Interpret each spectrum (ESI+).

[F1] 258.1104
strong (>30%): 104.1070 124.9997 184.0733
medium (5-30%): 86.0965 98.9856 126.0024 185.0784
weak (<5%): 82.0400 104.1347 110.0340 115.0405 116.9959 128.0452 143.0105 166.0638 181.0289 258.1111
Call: Composition C8H21NO6P+; not identified further. Likely class: Glycerophospholipids. tR 0.3 min.

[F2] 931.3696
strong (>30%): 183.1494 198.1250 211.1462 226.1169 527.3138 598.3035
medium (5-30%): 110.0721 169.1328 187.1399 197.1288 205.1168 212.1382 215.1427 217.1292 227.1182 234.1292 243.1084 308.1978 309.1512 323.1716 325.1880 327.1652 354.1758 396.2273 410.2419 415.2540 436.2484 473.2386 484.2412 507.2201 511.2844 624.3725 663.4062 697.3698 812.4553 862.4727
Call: Unknown. tR 5.1 min.

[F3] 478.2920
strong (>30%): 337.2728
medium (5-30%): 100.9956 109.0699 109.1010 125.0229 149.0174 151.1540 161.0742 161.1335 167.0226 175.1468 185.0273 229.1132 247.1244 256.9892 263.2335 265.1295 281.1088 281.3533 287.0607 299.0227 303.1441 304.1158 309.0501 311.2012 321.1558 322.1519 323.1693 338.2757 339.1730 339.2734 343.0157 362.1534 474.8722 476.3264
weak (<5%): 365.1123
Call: lysophosphatidylethanolamine; LPE 18:2; C23H44NO7P; [M+H]+. tR 6.2 min.

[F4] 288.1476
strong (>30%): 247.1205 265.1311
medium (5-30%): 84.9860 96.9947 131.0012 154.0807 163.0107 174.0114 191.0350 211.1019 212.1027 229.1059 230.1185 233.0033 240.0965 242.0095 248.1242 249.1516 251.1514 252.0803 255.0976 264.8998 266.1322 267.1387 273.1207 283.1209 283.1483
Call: Not annotated. tR 6.2 min.

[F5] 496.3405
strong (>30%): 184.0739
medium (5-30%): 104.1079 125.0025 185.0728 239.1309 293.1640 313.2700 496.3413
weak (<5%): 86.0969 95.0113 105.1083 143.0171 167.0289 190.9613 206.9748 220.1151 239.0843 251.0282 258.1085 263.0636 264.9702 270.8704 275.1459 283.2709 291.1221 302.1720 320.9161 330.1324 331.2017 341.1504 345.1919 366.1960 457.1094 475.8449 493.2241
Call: Level 3: LPC 16:0 | C24H50NO7P | [M+H]+. tR 6.5 min.

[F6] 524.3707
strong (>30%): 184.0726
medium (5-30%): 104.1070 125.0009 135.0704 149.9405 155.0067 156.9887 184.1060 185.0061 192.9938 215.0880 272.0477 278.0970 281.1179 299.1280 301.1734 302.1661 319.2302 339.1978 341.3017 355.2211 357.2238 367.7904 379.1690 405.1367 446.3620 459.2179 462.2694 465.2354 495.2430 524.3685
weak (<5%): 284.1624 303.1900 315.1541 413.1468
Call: [M+H]+ of LPC 18:0, C26H54NO7P (rule-based lipid annotation). tR 7.2 min.

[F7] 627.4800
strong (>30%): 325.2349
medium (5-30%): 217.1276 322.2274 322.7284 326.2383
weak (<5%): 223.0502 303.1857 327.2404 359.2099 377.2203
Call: Composition C34H68NaO8+; not identified further. Likely class: Glycerolipids. tR 7.2 min.

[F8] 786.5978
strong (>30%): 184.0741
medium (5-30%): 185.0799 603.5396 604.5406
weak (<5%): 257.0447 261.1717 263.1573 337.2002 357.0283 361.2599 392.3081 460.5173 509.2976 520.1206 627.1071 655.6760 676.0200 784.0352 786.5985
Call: Level 3: PC 36:2 | C44H84NO8P | [M+H]+. tR 7.6 min.

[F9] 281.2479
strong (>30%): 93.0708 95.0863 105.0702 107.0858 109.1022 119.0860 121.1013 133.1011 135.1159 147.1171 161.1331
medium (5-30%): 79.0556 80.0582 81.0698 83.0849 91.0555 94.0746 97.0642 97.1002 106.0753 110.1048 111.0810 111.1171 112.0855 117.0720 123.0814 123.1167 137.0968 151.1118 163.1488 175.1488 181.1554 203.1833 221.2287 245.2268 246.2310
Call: Composition C18H33O2+; not identified further. Likely class: Fatty Acyls. tR 8.1 min.

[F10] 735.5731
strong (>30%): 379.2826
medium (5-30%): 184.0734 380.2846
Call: Composition C42H80NaO8+; not identified further. Likely class: Glycerolipids. tR 8.1 min.

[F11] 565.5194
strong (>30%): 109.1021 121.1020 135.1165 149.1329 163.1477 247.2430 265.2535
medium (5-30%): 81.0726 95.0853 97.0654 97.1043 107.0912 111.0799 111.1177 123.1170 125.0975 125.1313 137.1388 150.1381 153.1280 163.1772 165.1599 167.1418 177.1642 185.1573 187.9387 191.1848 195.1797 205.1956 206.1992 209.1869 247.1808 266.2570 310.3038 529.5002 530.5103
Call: Composition C36H69O4+; not identified further. Likely class: Fatty Acyls. tR 8.5 min.

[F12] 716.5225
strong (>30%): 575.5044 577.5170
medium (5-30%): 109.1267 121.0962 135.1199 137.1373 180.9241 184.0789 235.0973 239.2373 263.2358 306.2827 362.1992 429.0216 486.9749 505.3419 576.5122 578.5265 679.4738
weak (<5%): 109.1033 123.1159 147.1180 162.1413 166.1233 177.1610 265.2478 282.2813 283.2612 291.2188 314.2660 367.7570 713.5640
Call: Composition C39H75NO8P+; not identified further. Likely class: Glycerophospholipids. tR 9.1 min.

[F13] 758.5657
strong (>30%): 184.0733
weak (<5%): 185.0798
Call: phosphatidylcholine; PC 34:2; C42H80NO8P; [M+H]+. tR 9.4 min.

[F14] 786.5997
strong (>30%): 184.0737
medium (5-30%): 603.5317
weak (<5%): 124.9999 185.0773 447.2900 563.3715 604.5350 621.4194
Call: PC 36:2, C44H84NO8P, [M+H]+; phosphatidylcholine by its class-specific fragments. tR 9.6 min.

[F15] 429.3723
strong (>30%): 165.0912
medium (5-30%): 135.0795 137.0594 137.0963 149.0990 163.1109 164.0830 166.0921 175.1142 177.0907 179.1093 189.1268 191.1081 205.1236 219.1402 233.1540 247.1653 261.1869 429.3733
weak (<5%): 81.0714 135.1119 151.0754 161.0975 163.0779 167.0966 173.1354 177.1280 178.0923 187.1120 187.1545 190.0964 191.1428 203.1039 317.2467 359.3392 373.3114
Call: Composition C29H49O2+; not identified further. Likely class: Prenol lipids. tR 10.5 min.
Ranked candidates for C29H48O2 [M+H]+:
- Cc1c(C)c2c(c(C)c1O)CCC(C)(C=CCC(C)CCCC(C)CCCC(C)C)O2 (0.26)
- not listed (0.74)

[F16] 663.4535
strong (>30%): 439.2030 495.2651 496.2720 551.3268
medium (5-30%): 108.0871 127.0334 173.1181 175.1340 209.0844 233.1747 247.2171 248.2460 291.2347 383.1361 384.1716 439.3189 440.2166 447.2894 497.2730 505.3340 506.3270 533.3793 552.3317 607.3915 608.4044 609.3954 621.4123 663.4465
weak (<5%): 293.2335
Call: Formula C42H63O4P, ion [M+H]+. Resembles Tris(2,4-di-tert-butylphenyl)phosphate (CC(C)(C)c1ccc(OP(=O)(Oc2ccc(C(C)(C)C)cc2C(C)(C)C)Oc2ccc(C(C)(C)C)cc2C(C)(C)C)c(C(C)(C)C)c1) but not peak for peak; possibly an isomer. (Organic acids and derivatives / Organic phosphoric acids and derivatives). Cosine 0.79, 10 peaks. tR 11.1 min.

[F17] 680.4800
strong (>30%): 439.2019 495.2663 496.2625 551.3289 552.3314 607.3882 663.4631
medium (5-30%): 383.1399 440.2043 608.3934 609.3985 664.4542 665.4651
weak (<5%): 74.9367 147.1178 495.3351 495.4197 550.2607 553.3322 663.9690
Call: Composition C42H67NO4P+; not identified further. Likely class: Organic phosphoric acids and derivatives. tR 11.2 min.

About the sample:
Species: Homo sapiens
Instrument: maXis
Method: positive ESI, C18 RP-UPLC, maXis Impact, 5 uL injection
Extract: methanol-water (4:1)
Clinical group: healthy
Material: breast milk
Repository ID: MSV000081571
